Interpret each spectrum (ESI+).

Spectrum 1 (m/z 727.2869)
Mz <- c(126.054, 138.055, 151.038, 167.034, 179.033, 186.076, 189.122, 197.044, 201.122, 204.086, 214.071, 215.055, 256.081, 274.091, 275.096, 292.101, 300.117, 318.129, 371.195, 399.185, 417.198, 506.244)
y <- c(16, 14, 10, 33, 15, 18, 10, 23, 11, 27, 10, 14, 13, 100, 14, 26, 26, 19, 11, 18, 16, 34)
C28H47N4O18+ fits the precursor and fragments; [M+H]+ of C28H46N4O18. Structure not assigned. RT 42 s.
Peak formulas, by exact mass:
m/z 506.244 C19H40NO14+
m/z 371.195 C21H27N2O4+
m/z 318.129 C12H20N3O7+
m/z 300.117 C12H18N3O6+
m/z 292.101 C11H18NO8+
m/z 274.091 C11H16NO7+
m/z 256.081 C11H14NO6+
m/z 214.071 C9H12NO5+
m/z 204.086 C8H14NO5+
m/z 201.122 C9H17N2O3+
m/z 189.122 C8H17N2O3+
m/z 186.076 C8H12NO4+
m/z 179.033 C9H7O4+
m/z 167.034 C8H7O4+
m/z 151.038 C8H7O3+
m/z 138.055 C7H8NO2+
m/z 126.054 C6H8NO2+

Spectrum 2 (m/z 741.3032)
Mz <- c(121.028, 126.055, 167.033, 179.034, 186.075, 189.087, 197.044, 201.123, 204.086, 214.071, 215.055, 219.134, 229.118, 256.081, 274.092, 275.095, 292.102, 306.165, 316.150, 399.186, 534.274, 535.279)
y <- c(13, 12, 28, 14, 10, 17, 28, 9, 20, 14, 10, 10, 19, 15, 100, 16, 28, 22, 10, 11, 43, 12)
Ion C29H49N4O18+; neutral C29H48N4O18, RDBE 8; structure open. RT 95 s.
Peak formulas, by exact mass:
m/z 534.274 C21H44NO14+
m/z 316.150 C13H22N3O6+
m/z 306.165 C12H24N3O6+
m/z 292.102 C11H18NO8+
m/z 274.092 C11H16NO7+
m/z 256.081 C11H14NO6+
m/z 229.118 C10H17N2O4+
m/z 219.134 C9H19N2O4+
m/z 214.071 C9H12NO5+
m/z 204.086 C8H14NO5+
m/z 201.123 C9H17N2O3+
m/z 189.087 C7H13N2O4+
m/z 186.075 C8H12NO4+
m/z 167.033 C8H7O4+
m/z 126.055 C6H8NO2+
m/z 121.028 C7H5O2+

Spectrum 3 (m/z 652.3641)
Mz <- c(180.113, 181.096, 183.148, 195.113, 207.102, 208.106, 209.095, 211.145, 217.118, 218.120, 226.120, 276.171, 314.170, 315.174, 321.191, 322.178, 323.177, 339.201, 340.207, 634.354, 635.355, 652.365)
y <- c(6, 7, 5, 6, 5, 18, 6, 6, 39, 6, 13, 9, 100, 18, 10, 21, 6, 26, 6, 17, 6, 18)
C30H50N7O9+; most likely C30H49N7O9 as [M+H]+. No structure assigned. RT 106 s.
Peak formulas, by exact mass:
m/z 652.365 precursor
m/z 634.354 C30H48N7O8+
m/z 323.177 C25H23+
m/z 209.095 C15H13O+
m/z 208.106 C10H14N3O2+
m/z 207.102 C12H15O3+
m/z 195.113 C10H15N2O2+
m/z 183.148 C10H19N2O+
m/z 181.096 C9H13N2O2+
m/z 180.113 C9H14N3O+
Possible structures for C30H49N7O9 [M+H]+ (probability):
0.16 CC(C)CC(NC(=O)C1CCCN1C(=O)C(N)CCC(N)=O)C(=O)N1CCCC1C(=O)N1CCCC1C(=O)NC(C(=O)O)C(C)O (in silico)
0.84 other

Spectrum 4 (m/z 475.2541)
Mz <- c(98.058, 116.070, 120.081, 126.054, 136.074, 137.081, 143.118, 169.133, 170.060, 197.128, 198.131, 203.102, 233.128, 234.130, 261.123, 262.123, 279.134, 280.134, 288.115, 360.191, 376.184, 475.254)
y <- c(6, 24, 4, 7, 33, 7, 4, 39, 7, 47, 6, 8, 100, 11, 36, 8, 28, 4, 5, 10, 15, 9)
C24H35N4O6+; most likely C24H34N4O6 as [M+H]+. No structure assigned. RT 112 s.
Peak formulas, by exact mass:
m/z 475.254 precursor
m/z 376.184 C19H26N3O5+
m/z 360.191 C19H26N3O4+
m/z 280.134 C18H18NO2+
m/z 279.134 C14H19N2O4+
m/z 261.123 C14H17N2O3+
m/z 233.128 C13H17N2O2+
m/z 203.102 C8H15N2O4+
m/z 197.128 C10H17N2O2+
m/z 170.060 C11H8NO+
m/z 169.133 C9H17N2O+
m/z 143.118 C7H15N2O+
m/z 136.074 C8H10NO+
m/z 126.054 C6H8NO2+
m/z 116.070 C5H10NO2+
Possible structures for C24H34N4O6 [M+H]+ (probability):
0.23 CC(C)C(N)C(=O)N1CCCC1C(=O)NC(Cc1ccc(O)cc1)C(=O)N1CCCC1C(=O)O (in silico)
0.77 other

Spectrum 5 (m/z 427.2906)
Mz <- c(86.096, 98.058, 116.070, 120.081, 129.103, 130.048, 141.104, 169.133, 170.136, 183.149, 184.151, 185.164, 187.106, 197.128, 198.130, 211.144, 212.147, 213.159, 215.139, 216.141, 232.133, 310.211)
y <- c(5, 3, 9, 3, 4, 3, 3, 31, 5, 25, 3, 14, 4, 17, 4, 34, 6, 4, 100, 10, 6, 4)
C21H39N4O5+; most likely C21H38N4O5 as [M+H]+. No structure assigned. RT 118 s.
Peak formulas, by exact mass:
m/z 310.211 C16H28N3O3+
m/z 232.133 C14H18NO2+
m/z 215.139 C10H19N2O3+
m/z 213.159 C11H21N2O2+
m/z 211.144 C11H19N2O2+
m/z 197.128 C10H17N2O2+
m/z 185.164 C10H21N2O+
m/z 183.149 C10H19N2O+
m/z 169.133 C9H17N2O+
m/z 116.070 C5H10NO2+
m/z 86.096 C5H12N+
Possible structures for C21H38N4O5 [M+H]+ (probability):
0.23 CC(C)CC(NC(=O)C(N)C(C)C)C(=O)N1CCCC1C(=O)NC(C(=O)O)C(C)C
0.09 CCC(C)C(NC(=O)C(N)C(C)C)C(=O)N1CCCC1C(=O)NC(C(=O)O)C(C)C (in silico)
0.68 other

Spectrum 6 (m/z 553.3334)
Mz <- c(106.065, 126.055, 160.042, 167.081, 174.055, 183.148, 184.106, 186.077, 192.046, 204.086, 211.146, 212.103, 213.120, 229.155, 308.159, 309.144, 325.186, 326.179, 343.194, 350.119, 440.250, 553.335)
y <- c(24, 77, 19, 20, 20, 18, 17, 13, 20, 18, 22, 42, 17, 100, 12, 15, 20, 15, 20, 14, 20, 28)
C26H45N6O7+; most likely C26H44N6O7 as [M+H]+. No structure assigned. RT 118 s.
Peak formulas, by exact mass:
m/z 553.335 precursor
m/z 440.250 C20H34N5O6+
m/z 350.119 C15H18N4O6+•
m/z 326.179 C14H24N5O4+
m/z 325.186 C15H25N4O4+
m/z 309.144 C15H21N2O5+
m/z 308.159 C15H22N3O4+
m/z 229.155 C11H21N2O3+
m/z 213.120 C8H15N5O2+•
m/z 212.103 C9H14N3O3+
m/z 211.146 C16H19+
m/z 186.077 C9H8N5+
m/z 184.106 C6H12N6O+•
m/z 183.148 C10H19N2O+
m/z 174.055 C10H8NO2+
m/z 167.081 C8H11N2O2+
m/z 126.055 C6H8NO2+
m/z 106.065 C7H8N+

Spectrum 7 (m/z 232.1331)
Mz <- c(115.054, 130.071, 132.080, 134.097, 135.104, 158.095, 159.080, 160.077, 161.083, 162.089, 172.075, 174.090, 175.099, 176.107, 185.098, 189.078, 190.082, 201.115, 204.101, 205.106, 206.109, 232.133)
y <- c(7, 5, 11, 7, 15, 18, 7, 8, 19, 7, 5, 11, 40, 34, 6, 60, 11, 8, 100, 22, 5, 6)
Composition C14H18NO2+; not identified further. RT 153 s.
Peak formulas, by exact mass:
m/z 232.133 precursor
m/z 204.101 C12H14NO2+
m/z 189.078 C11H11NO2+•
m/z 176.107 C11H14NO+
m/z 175.099 C11H13NO+•
m/z 174.090 C11H12NO+
m/z 172.075 C11H10NO+
m/z 161.083 C10H11NO+•
m/z 159.080 C11H11O+
m/z 158.095 C11H12N+
m/z 135.104 C9H13N+•
m/z 132.080 C9H10N+
m/z 115.054 C9H7+
Possible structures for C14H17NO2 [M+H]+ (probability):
0.16 6-ethoxy-2,2,4-trimethylquinolin-8-one, CCOC1=CC(=O)C2=NC(C)(C)C=C(C)C2=C1
0.84 other

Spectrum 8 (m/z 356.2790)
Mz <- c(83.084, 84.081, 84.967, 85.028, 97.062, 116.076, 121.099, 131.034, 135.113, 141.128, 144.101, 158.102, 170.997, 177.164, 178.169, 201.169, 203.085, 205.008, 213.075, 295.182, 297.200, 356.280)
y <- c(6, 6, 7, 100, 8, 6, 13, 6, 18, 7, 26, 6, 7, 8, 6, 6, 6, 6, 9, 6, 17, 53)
Composition C20H38NO4+; not identified further. RT 174 s.
Peak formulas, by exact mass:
m/z 356.280 precursor
m/z 177.164 C13H21+
m/z 144.101 C7H14NO2+
m/z 131.034 C5H7O4+
m/z 85.028 C4H5O2+
m/z 84.081 C5H10N+

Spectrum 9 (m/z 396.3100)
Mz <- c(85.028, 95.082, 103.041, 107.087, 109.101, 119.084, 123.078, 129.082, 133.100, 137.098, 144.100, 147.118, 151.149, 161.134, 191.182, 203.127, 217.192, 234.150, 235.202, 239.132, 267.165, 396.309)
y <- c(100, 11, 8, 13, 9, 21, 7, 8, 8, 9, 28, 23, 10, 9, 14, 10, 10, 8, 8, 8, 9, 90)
Composition C23H42NO4+; not identified further. Class: Fatty Acyls. RT 196 s.
Peak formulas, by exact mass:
m/z 396.309 precursor
m/z 203.127 C10H19O4+
m/z 133.100 C10H13+
m/z 119.084 C9H11+
m/z 109.101 C8H13+
m/z 85.028 C4H5O2+

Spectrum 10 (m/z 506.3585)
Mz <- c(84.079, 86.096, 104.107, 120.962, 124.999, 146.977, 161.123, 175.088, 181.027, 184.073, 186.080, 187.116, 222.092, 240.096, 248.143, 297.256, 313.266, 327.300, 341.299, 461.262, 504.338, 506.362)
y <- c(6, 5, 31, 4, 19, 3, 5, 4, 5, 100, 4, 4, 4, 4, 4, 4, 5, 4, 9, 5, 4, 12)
C26H53NO6P+; most likely C26H52NO6P as [M+H]+. No structure assigned. RT 243 s.
Peak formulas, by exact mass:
m/z 506.362 precursor
m/z 184.073 C5H15NO4P+
m/z 124.999 C2H6O4P+
m/z 104.107 C5H14NO+
m/z 86.096 C5H12N+

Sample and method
Organism or sample type: Mus musculus
Mass spectrometer: impact
Study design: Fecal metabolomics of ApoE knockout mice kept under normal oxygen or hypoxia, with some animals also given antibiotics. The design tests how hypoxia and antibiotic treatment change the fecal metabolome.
Genotype: ApoE knockout
Material: feces
Data set: ApoE-Knockout Mice Hypoxia Antibiotics
MassIVE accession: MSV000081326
